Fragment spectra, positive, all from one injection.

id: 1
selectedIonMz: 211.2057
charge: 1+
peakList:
- [57.0338, 27, "C3H5O+"]
- [57.0702, 55, "C4H9+"]
- [67.0544, 41, "C5H7+"]
- [69.0700, 48, "C5H9+"]
- [71.0856, 35, "C5H11+"]
- [81.0699, 78, "C6H9+"]
- [83.0855, 35, "C6H11+"]
- [95.0855, 100, "C7H11+"]
- [97.1011, 27, "C7H13+"]
- [109.1012, 60, "C8H13+"]
- [113.9637, 72]
- [131.9744, 57]
- [142.0610, 33]
- [149.0597, 30]
Composition C14H27O+; not identified further. Observed at 7 s.
Structure candidates for C14H26O [M+H]+, most likely first: cyclotetradecanone, O=C1CCCCCCCCCCCCC1 0.15; 7E-Tetradecen-2-one, CCCCCCC=CCCCCC(C)=O 0.10; none of these 0.75

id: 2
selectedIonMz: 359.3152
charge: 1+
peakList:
- [57.0702, 89, "C4H9+"]
- [67.0543, 20, "C5H7+"]
- [69.0700, 10, "C5H9+"]
- [71.0856, 79, "C5H11+"]
- [81.0699, 70, "C6H9+"]
- [83.0854, 42, "C6H11+"]
- [85.1011, 59, "C6H13+"]
- [95.0855, 96, "C7H11+"]
- [97.1013, 38, "C7H13+"]
- [109.1014, 47, "C8H13+"]
- [111.1168, 27, "C8H15+"]
- [123.1167, 25, "C9H15+"]
- [267.2687, 22, "C18H35O+"]
- [341.3044, 100, "C21H41O3+"]
Ion C21H43O4+, likely [M+H]+ of C21H42O4; structure open. Class: Glycerolipids. Observed at 9 s.

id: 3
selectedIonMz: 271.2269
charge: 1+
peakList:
- [57.0702, 100, "C4H9+"]
- [69.0700, 63, "C5H9+"]
- [71.0856, 72, "C5H11+"]
- [81.0699, 56, "C6H9+"]
- [83.0856, 62, "C6H11+"]
- [85.1011, 32, "C6H13+"]
- [93.0699, 25, "C7H9+"]
- [95.0855, 82, "C7H11+"]
- [97.1012, 52, "C7H13+"]
- [103.0755, 29, "C5H11O2+"]
- [107.0855, 28, "C8H11+"]
- [109.1011, 54, "C8H13+"]
- [111.1169, 34, "C8H15+"]
- [121.1011, 28, "C9H13+"]
Level 3: related to FA 14:1, with +C2H4O (+44.0262 Da). Formula C16H30O3, [M+H]+. Treat the relationship as a lead only. Observed at 10 s.

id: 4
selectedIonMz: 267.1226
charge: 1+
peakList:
- [129.0698, 3]
- [131.0855, 5, "C10H11+"]
- [159.0803, 11, "C11H11O+"]
- [161.0959, 3]
- [187.0753, 13, "C12H11O2+"]
- [189.0910, 6, "C12H13O2+"]
- [204.0780, 5]
- [209.1149, 3]
- [219.1013, 4, "C13H15O3+"]
- [221.1169, 3, "C13H17O3+"]
- [231.1014, 5, "C14H15O3+"]
- [249.1119, 100, "C14H17O4+"]
- [250.1154, 9]
- [267.1214, 3, "C14H19O5+ (precursor)"]
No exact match. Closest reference: Citrinin, CC1=c2c(C)c(O)c(C(=O)O)c(O)c2=COC1C ([M+H]+ 251.0914), shifted by +16.0313 (+CH4). Likely C14H18O5, observed as [M+H]+. The scaffold is a hypothesis. Observed at 182 s.

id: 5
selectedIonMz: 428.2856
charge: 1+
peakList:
- [59.0494, 3]
- [73.0285, 3]
- [87.0441, 22, "C4H7O2+"]
- [89.0597, 100, "C4H9O2+"]
- [90.0631, 2]
- [107.0702, 3]
- [130.0863, 3]
- [131.0703, 7, "C6H11O3+"]
- [133.0859, 56, "C6H13O3+"]
- [134.0892, 2]
- [175.0965, 4, "C8H15O4+"]
- [177.1122, 17, "C8H17O4+"]
- [221.1377, 2]
- [411.1962, 3]
Ion C19H42NO9+, likely [M+NH4]+ of C19H38O9; structure open. Observed at 236 s.

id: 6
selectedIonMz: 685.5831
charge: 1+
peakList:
- [81.0700, 3]
- [87.0443, 4]
- [89.0596, 8]
- [109.0650, 3]
- [125.0962, 4]
- [133.0861, 3]
- [140.0683, 5]
- [240.2321, 100, "C15H30NO+"]
- [241.2355, 9]
- [343.2949, 19, "C19H39N2O3+"]
Composition C38H77N4O6+; not identified further. Observed at 310 s.
Structure candidates for C19H38N2O3 [2M+H]+, most likely first: Lauramidopropyl betaine, CCCCCCCCCCCC(=O)NCCC[N+](C)(C)CC(=O)[O-] 0.30; none of these 0.70

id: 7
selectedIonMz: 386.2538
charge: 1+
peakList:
- [69.0700, 11, "C5H9+"]
- [81.0698, 13, "C6H9+"]
- [83.0855, 15, "C6H11+"]
- [87.0441, 36, "C4H7O2+"]
- [95.0856, 13, "C7H11+"]
- [97.1012, 13, "C7H13+"]
- [121.0648, 22, "C8H9O+"]
- [125.0961, 16, "C8H13O+"]
- [163.0752, 12, "C10H11O2+"]
- [177.1273, 38, "C12H17O+"]
- [207.1016, 100, "C12H15O3+"]
- [216.1231, 17, "C10H18NO4+"]
- [263.1641, 23]
- [313.1642, 24, "C16H25O6+"]
Ion C20H36NO6+, likely [M+NH4]+ of C20H32O6; structure open. Observed at 313 s.
Structure candidates for C20H32O6 [M+NH4]+, most likely first: Cc1cc(CCC(=O)OCCOCCOCCO)cc(C(C)(C)C)c1O 0.49; none of these 0.51

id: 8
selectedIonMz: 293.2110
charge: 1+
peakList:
- [71.0856, 4, "C5H11+"]
- [81.0699, 2, "C6H9+"]
- [93.0699, 1, "C7H9+"]
- [95.0491, 3, "C6H7O+"]
- [95.0855, 2, "C7H11+"]
- [99.0805, 3, "C6H11O+"]
- [109.1012, 2, "C8H13+"]
- [149.0961, 2, "C10H13O+"]
- [151.1117, 15, "C10H15O+"]
- [165.1273, 2, "C11H17O+"]
- [177.1273, 2, "C12H17O+"]
- [247.2057, 2]
- [275.2001, 4, "C18H27O2+"]
- [293.2110, 100, "C18H29O3+ (precursor)"]
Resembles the [M+H-H2O]+ spectrum of FA 18:3;O (m/z 277.2162); the precursor differs by +O. That gives C18H29O3+. The link is tentative. Observed at 373 s.

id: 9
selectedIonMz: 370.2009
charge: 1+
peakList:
- [57.0702, 6, "C4H9+"]
- [71.0856, 6, "C5H11+"]
- [85.1012, 6, "C6H13+"]
- [89.0597, 7]
- [95.0855, 5, "C7H11+"]
- [121.0648, 5, "C8H9O+"]
- [133.0859, 4]
- [149.0233, 100, "C8H5O3+"]
- [150.0268, 5]
- [165.0910, 4, "C10H13O2+"]
- [227.1276, 10, "C12H19O4+"]
- [240.0654, 7, "C14H10NO3+"]
- [268.0970, 8, "C16H14NO3+"]
- [370.2009, 25, "C22H28NO4+ (precursor)"]
The ion is best explained as C22H28NO4+. Observed at 431 s.

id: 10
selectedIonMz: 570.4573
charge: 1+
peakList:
- [57.0702, 19, "C4H9+"]
- [59.0494, 8, "C3H7O+"]
- [71.0856, 23, "C5H11+"]
- [85.1012, 22, "C6H13+"]
- [87.0440, 4, "C4H7O2+"]
- [89.0596, 100, "C4H9O2+"]
- [117.0910, 4, "C6H13O2+"]
- [130.0862, 5]
- [133.0859, 71, "C6H13O3+"]
- [177.1120, 24, "C8H17O4+"]
- [199.2057, 4]
- [239.1486, 4, "C10H23O6+"]
- [257.2473, 5, "C16H33O2+"]
- [371.2273, 36]
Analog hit: Polidocanol | CCCCCCCCCCCCOCCOCCOCCOCCOCCOCCOCCOCCOCCO | [M+NH4]+ | delta -30.0106 | -CH2O. That gives C29H60O9 ([M+NH4]+). The scaffold is a hypothesis. Observed at 453 s.

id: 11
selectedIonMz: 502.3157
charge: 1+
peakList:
- [57.0702, 9, "C4H9+"]
- [59.0494, 6, "C3H7O+"]
- [71.0857, 6, "C5H11+"]
- [81.0699, 6, "C6H9+"]
- [85.0648, 11, "C5H9O+"]
- [89.0598, 6]
- [95.0856, 5, "C7H11+"]
- [111.0805, 9, "C7H11O+"]
- [127.0752, 6, "C7H11O2+"]
- [133.1012, 100, "C10H13+"]
- [149.0962, 28, "C10H13O+"]
- [153.0910, 10, "C9H13O2+"]
- [171.1015, 20, "C9H15O3+"]
- [189.1121, 18, "C9H17O4+"]
Composition C29H44NO6+; not identified further. Class: Benzene and substituted derivatives. Observed at 458 s.

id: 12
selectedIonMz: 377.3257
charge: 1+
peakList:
- [57.0702, 94, "C4H9+"]
- [59.0494, 42, "C3H7O+"]
- [71.0856, 100, "C5H11+"]
- [85.1012, 91, "C6H13+"]
- [89.0597, 87]
- [99.1170, 10, "C7H15+"]
- [117.0910, 10, "C6H13O2+"]
- [120.0808, 18]
- [133.0859, 38]
- [151.0965, 7, "C6H15O4+"]
- [166.0862, 14]
- [177.1123, 7]
- [195.1227, 51, "C8H19O5+"]
- [377.3208, 7]
Level 3: related to the [M+H]+ ion of 3,6,9,12-Tetraoxatetracosan-1-ol, CCCCCCCCCCCCOCCOCCOCCOCCO, with +CH2 (+14.0157 Da). That gives C21H44O5 ([M+H]+). Likely change: one more CH2 (methylated form or homolog). The link is tentative. Observed at 461 s.

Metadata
MS platform: Q Exactive
Run type: pooled QC
Method: C18 positive ESI Q Exactive Plus
Title: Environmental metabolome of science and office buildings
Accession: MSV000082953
